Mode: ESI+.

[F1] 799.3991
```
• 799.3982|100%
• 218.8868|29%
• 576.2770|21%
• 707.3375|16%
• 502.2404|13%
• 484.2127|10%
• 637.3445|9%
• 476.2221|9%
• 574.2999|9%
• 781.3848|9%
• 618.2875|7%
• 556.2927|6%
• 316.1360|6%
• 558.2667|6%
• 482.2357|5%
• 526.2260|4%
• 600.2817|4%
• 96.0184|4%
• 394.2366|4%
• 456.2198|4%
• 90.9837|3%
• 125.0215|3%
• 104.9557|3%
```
Not annotated. RT 243 s.

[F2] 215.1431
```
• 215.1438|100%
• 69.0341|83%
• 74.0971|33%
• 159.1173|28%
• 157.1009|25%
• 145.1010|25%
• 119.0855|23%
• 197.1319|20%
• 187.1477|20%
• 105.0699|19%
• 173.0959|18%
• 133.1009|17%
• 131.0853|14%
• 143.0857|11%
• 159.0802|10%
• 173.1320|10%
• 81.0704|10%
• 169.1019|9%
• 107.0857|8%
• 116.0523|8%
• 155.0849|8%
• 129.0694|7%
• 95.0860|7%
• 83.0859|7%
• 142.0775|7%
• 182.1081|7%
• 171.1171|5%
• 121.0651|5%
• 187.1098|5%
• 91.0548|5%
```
Composition C15H19O+; not identified further. (p = 1.00). RT 243 s.
Peak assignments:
69.0341 = C4H5O+
81.0704 = C6H9+
83.0859 = C6H11+
91.0548 = C7H7+
95.0860 = C7H11+
105.0699 = C8H9+
107.0857 = C8H11+
119.0855 = C9H11+ loss of C6H8O
121.0651 = C8H9O+ loss of C7H10
129.0694 = C10H9+ loss of C5H10O
131.0853 = C10H11+ loss of C5H8O
133.1009 = C10H13+ loss of C5H6O
143.0857 = C11H11+ loss of C4H8O
145.1010 = C11H13+ loss of C4H6O
155.0849 = C12H11+ loss of C3H8O
157.1009 = C12H13+ loss of C3H6O
159.0802 = C11H11O+ loss of C4H8
159.1173 = C12H15+ loss of C3H4O
169.1019 = C13H13+ loss of C2H6O
171.1171 = C13H15+ loss of C2H4O
173.0959 = C12H13O+ loss of C3H6
173.1320 = C13H17+ loss of C2H2O
187.1477 = C14H19+ loss of CO
197.1319 = C15H17+ loss of H2O
215.1438 = precursor

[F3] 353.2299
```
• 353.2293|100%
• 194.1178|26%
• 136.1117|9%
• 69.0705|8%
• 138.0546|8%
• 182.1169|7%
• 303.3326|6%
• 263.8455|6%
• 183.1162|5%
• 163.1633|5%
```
No annotation. RT 245 s.

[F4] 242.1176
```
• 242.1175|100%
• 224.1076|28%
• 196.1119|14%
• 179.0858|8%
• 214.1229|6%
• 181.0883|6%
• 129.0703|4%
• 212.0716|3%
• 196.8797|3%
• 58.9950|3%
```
Composition C15H16NO2+; not identified further. (p = 0.98). RT 247 s.
Chance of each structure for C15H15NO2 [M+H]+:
4,4,6,9-Tetramethyl-4H-pyrrolo[3,2,1-ij]quinoline-1,2-dione, CC1=CC(C)(C)N2C(=O)C(=O)c3c(C)ccc1c32: 0.26
Mefenamic acid, Cc1cccc(Nc2ccccc2C(=O)O)c1C: 0.04
8-(3-methylbut-2-enyl)quinoline-2-carboxylic acid, CC(C)=CCc1cccc2ccc(C(=O)O)nc12: 0.04
none of these: 0.66
Peak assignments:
129.0703 = C10H9+
179.0858 = C14H11+ loss of CH5NO2
181.0883 = C13H11N+•
196.1119 = C14H14N+ loss of CH2O2
212.0716 = C13H10NO2+ loss of C2H6
214.1229 = C14H16NO+ loss of CO
224.1076 = C15H14NO+ loss of H2O
242.1175 = precursor

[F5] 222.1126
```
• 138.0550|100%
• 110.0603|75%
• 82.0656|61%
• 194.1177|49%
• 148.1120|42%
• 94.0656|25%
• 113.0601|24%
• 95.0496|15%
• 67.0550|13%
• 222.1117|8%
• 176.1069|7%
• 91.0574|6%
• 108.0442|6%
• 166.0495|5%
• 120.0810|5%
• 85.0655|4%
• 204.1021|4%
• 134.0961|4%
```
Likely formula C12H15NO3 ([M+H]+, ion C12H16NO3+). (p = 0.80). RT 247 s.
Chance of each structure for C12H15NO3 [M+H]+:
CCC(C)C1C(=O)OCc2ccc(C=O)n21: 0.24
Cc1ccc(C=O)n1C1C(=O)OC(C)C1C (in silico): 0.03
none of these: 0.73
Peak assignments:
67.0550 = C5H7+
82.0656 = C5H8N+
85.0655 = C5H9O+
94.0656 = C6H8N+
95.0496 = C6H7O+
108.0442 = C6H6NO+
110.0603 = C6H8NO+
113.0601 = C6H9O2+
120.0810 = C8H10N+
138.0550 = C7H8NO2+ loss of C5H8O
148.1120 = C10H14N+ loss of C2H2O3
166.0495 = C8H8NO3+ loss of C4H8
176.1069 = C11H14NO+ loss of CH2O2
194.1177 = C11H16NO2+ loss of CO
204.1021 = C12H14NO2+ loss of H2O
222.1117 = precursor

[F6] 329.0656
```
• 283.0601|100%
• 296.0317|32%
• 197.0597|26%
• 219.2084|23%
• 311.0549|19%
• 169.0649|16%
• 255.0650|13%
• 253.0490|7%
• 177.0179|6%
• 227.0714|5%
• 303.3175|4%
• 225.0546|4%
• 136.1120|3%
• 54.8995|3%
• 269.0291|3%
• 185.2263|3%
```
Likely formula C17H12O7 ([M+H]+, ion C17H13O7+). (p = 0.95). RT 248 s.
Peak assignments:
169.0649 = C12H9O+
177.0179 = C9H5O4+
197.0597 = C13H9O2+
227.0714 = C14H11O3+
255.0650 = C15H11O4+ loss of C2H2O3
283.0601 = C16H11O5+ loss of CH2O2
311.0549 = C17H11O6+ loss of H2O

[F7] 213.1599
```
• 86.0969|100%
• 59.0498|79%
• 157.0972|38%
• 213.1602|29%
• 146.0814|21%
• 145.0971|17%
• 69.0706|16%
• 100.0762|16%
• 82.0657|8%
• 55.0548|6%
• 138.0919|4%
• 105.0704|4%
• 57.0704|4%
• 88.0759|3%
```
Composition C11H21N2O2+; not identified further. (p = 0.97). RT 248 s.
Peak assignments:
55.0548 = C4H7+
59.0498 = C3H7O+
69.0706 = C5H9+
82.0657 = C5H8N+
86.0969 = C5H12N+
100.0762 = C5H10NO+
138.0919 = C8H12NO+ loss of C3H9NO
145.0971 = C6H13N2O2+ loss of C5H8
157.0972 = C7H13N2O2+ loss of C4H8
213.1602 = precursor

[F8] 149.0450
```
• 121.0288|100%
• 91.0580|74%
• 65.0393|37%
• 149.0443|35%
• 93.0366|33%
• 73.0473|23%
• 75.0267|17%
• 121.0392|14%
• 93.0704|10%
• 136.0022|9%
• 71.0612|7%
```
Not annotated. RT 249 s.

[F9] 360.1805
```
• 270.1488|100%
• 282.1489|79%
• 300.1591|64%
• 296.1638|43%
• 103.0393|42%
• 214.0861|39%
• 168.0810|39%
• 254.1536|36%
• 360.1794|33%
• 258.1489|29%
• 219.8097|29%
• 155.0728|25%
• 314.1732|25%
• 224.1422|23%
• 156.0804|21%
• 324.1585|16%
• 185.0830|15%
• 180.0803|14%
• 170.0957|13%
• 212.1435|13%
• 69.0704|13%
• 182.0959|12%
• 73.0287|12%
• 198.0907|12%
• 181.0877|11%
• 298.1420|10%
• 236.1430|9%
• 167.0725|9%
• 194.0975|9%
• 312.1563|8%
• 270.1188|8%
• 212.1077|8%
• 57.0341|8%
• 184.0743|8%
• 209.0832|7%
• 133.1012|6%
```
Likely formula C20H25NO5 ([M+H]+, ion C20H26NO5+). (p = 0.98). RT 250 s.
Peak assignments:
57.0341 = C3H5O+
69.0704 = C5H9+
73.0287 = C3H5O2+
103.0393 = C4H7O3+
133.1012 = C10H13+
155.0728 = C11H9N+•
156.0804 = C11H10N+
168.0810 = C12H10N+
180.0803 = C13H10N+
182.0959 = C13H12N+
185.0830 = C12H11NO+•
194.0975 = C14H12N+
212.1077 = C14H14NO+
212.1435 = C15H18N+
214.0861 = C13H12NO2+
236.1430 = C17H18N+
254.1536 = C17H20NO+
258.1489 = C16H20NO2+
270.1488 = C17H20NO2+ loss of C3H6O3
282.1489 = C18H20NO2+ loss of C2H6O3
300.1591 = C18H22NO3+ loss of C2H4O2
360.1794 = precursor

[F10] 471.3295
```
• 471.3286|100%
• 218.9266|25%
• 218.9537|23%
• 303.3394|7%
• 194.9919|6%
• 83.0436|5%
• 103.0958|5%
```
Unassigned. RT 252 s.

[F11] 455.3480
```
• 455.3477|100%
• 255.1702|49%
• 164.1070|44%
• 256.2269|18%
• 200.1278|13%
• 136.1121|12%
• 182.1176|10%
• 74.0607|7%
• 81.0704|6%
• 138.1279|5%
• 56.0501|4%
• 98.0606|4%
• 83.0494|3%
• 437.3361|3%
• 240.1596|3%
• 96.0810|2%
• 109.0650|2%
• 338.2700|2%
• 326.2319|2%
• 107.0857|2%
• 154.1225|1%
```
Composition C25H47N2O5+; not identified further. (p = 0.98). RT 252 s.
Peak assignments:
56.0501 = C3H6N+
74.0607 = C3H8NO+
81.0704 = C6H9+
83.0494 = C5H7O+
96.0810 = C6H10N+
98.0606 = C5H8NO+
109.0650 = C7H9O+
136.1121 = C9H14N+
138.1279 = C9H16N+
164.1070 = C10H14NO+
182.1176 = C10H16NO2+
200.1278 = C10H18NO3+
240.1596 = C13H22NO3+
255.1702 = C13H23N2O3+
256.2269 = C15H30NO2+
338.2700 = C20H36NO3+
455.3477 = precursor

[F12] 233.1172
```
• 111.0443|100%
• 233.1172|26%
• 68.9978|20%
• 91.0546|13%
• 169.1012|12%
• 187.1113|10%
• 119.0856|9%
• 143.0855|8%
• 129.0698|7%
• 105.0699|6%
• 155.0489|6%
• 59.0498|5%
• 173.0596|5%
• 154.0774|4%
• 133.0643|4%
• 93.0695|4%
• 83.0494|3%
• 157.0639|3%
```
Composition C14H17O3+; not identified further. (p = 1.00). RT 254 s.
Peak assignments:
59.0498 = C3H7O+
68.9978 = C3HO2+
91.0546 = C7H7+
105.0699 = C8H9+
111.0443 = C6H7O2+
119.0856 = C9H11+
129.0698 = C10H9+
143.0855 = C11H11+ loss of C3H6O3
155.0489 = C11H7O+ loss of C3H10O2
169.1012 = C13H13+ loss of CH2O2 + H2O
173.0596 = C11H9O2+ loss of C3H8O
187.1113 = C13H15O+ loss of CH2O2
233.1172 = precursor

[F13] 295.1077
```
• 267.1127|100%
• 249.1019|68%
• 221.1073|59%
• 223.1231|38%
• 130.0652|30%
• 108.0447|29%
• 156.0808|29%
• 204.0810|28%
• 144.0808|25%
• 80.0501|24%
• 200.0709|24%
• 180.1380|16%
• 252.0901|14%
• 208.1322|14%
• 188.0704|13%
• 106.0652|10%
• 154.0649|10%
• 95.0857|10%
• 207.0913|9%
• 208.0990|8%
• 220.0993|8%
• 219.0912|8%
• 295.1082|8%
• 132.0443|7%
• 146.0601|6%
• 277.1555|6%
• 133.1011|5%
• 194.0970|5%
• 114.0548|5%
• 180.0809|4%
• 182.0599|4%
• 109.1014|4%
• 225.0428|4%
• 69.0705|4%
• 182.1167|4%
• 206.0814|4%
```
Likely formula C17H14N2O3 ([M+H]+, ion C17H15N2O3+). (p = 0.96). RT 255 s.
Chance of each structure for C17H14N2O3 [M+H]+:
O=Cc1ccc2n1C(Cc1c[nH]c3ccccc13)C(=O)OC2: 0.09
O=Cc1ccc2n1C(C(=O)O)Cc1c([nH]c3ccccc13)C2 (in silico): 0.04
none of these: 0.87
Peak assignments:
69.0705 = C5H9+
80.0501 = C5H6N+
106.0652 = C7H8N+
108.0447 = C6H6NO+
114.0548 = C5H8NO2+
130.0652 = C9H8N+
132.0443 = C8H6NO+
144.0808 = C10H10N+
146.0601 = C9H8NO+
154.0649 = C11H8N+
156.0808 = C11H10N+
180.0809 = C13H10N+
182.0599 = C12H8NO+
188.0704 = C11H10NO2+
194.0970 = C14H12N+
200.0709 = C12H10NO2+ loss of C5H5NO
204.0810 = C15H10N+ loss of C2H5NO3
207.0913 = C14H11N2+ loss of C3H4O3
219.0912 = C15H11N2+ loss of C2H4O3
221.1073 = C15H13N2+ loss of C2H2O3
223.1231 = C15H15N2+ loss of C2O3
249.1019 = C16H13N2O+ loss of CH2O2
252.0901 = C15H12N2O2+•
267.1127 = C16H15N2O2+ loss of CO
295.1082 = precursor

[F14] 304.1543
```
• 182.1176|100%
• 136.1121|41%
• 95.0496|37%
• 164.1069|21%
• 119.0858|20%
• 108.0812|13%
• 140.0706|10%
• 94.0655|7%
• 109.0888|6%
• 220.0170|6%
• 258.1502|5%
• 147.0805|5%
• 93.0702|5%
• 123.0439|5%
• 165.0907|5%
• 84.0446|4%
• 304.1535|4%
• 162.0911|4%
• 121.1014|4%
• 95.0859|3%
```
Composition C17H22NO4+; not identified further. (p = 1.00). RT 255 s.
Peak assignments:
84.0446 = C4H6NO+
93.0702 = C7H9+
94.0655 = C6H8N+
95.0496 = C6H7O+
108.0812 = C7H10N+
119.0858 = C9H11+
123.0439 = C7H7O2+
136.1121 = C9H14N+
140.0706 = C7H10NO2+
147.0805 = C10H11O+
164.1069 = C10H14NO+
165.0907 = C10H13O2+
182.1176 = C10H16NO2+
258.1502 = C16H20NO2+ loss of CH2O2
304.1535 = precursor

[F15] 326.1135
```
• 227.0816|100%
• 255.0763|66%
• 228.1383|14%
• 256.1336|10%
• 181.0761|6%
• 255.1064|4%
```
Likely formula C17H15N3O4 ([M+H]+, ion C17H16N3O4+). Class: Harmala alkaloids. (p = 1.00). RT 255 s.
Chance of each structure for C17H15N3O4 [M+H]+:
CC(=O)c1nc(C(=O)NC(C)C(=O)O)cc2c1[nH]c1ccccc12 (in silico): 0.21
none of these: 0.79
Peak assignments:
181.0761 = C12H9N2+
227.0816 = C13H11N2O2+ loss of C4H5NO2
255.0763 = C14H11N2O3+ loss of C3H5NO

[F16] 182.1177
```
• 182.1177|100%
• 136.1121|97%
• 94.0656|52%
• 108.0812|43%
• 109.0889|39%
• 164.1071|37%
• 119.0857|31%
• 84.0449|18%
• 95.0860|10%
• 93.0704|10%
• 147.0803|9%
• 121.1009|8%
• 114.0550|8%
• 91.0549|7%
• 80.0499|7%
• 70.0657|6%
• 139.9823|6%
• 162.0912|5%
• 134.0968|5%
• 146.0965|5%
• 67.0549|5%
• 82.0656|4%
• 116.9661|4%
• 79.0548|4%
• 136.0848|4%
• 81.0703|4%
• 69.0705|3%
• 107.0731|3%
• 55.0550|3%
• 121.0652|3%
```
Composition C10H16NO2+; not identified further. (p = 1.00) May be an in-source fragment of F14. RT 256 s.
Peak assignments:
67.0549 = C5H7+
70.0657 = C4H8N+
79.0548 = C6H7+
80.0499 = C5H6N+
82.0656 = C5H8N+
84.0449 = C4H6NO+ loss of C6H10O
91.0549 = C7H7+ loss of C3H9NO2
93.0704 = C7H9+ loss of C3H7NO2
94.0656 = C6H8N+ loss of C4H8O2
95.0860 = C7H11+ loss of C3H5NO2
108.0812 = C7H10N+ loss of C3H6O2
114.0550 = C5H8NO2+ loss of C5H8
119.0857 = C9H11+ loss of CH5NO2
121.1009 = C9H13+ loss of CH3NO2
134.0968 = C9H12N+ loss of CH4O2
136.1121 = C9H14N+ loss of CH2O2
146.0965 = C10H12N+ loss of 2 H2O
147.0803 = C10H11O+ loss of H2O + NH3
164.1071 = C10H14NO+ loss of H2O
182.1177 = precursor

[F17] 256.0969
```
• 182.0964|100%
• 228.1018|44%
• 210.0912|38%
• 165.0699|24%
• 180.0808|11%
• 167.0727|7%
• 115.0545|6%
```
Likely formula C15H13NO3 ([M+H]+, ion C15H14NO3+). (p = 0.80). RT 257 s.
Chance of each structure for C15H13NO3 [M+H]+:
O=Cc1ccc2n1C(Cc1ccccc1)C(=O)OC2: 0.31
none of these: 0.69
Peak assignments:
115.0545 = C9H7+
165.0699 = C13H9+ loss of C2H5NO3
180.0808 = C13H10N+ loss of C2H4O3
182.0964 = C13H12N+ loss of C2H2O3
210.0912 = C14H12NO+ loss of CH2O2
228.1018 = C14H14NO2+ loss of CO

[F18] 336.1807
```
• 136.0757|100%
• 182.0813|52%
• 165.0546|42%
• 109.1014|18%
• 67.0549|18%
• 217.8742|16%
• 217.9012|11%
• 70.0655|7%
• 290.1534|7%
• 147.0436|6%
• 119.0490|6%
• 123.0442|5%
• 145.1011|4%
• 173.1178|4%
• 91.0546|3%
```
Likely formula C18H25NO5 ([M+H]+, ion C18H26NO5+). Class: Carboxylic acids and derivatives. (p = 0.98). RT 258 s.
Chance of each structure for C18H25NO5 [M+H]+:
3-(4-hydroxyphenyl)-2-(3-oxononanoylamino)propanoic acid, CCCCCCC(=O)CC(=O)NC(Cc1ccc(O)cc1)C(=O)O: 0.19
CC(=O)CCCCCCC(=O)NC(Cc1ccc(O)cc1)C(=O)O (in silico): 0.09
none of these: 0.72
Peak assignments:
67.0549 = C5H7+
70.0655 = C4H8N+
109.1014 = C8H13+
119.0490 = C8H7O+
123.0442 = C7H7O2+
136.0757 = C8H10NO+
147.0436 = C9H7O2+
165.0546 = C9H9O3+
182.0813 = C9H12NO3+

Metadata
Organisms in the study include: Botrytis cinerea, Bacillus subtilis
MS platform: Q Exactive HF
Study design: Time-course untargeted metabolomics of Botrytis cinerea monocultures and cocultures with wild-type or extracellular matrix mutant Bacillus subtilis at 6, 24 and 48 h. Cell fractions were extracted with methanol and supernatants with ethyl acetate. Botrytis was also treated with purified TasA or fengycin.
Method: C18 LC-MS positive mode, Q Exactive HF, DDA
Data set: Botrytis-Bacillus - Interaction
Repository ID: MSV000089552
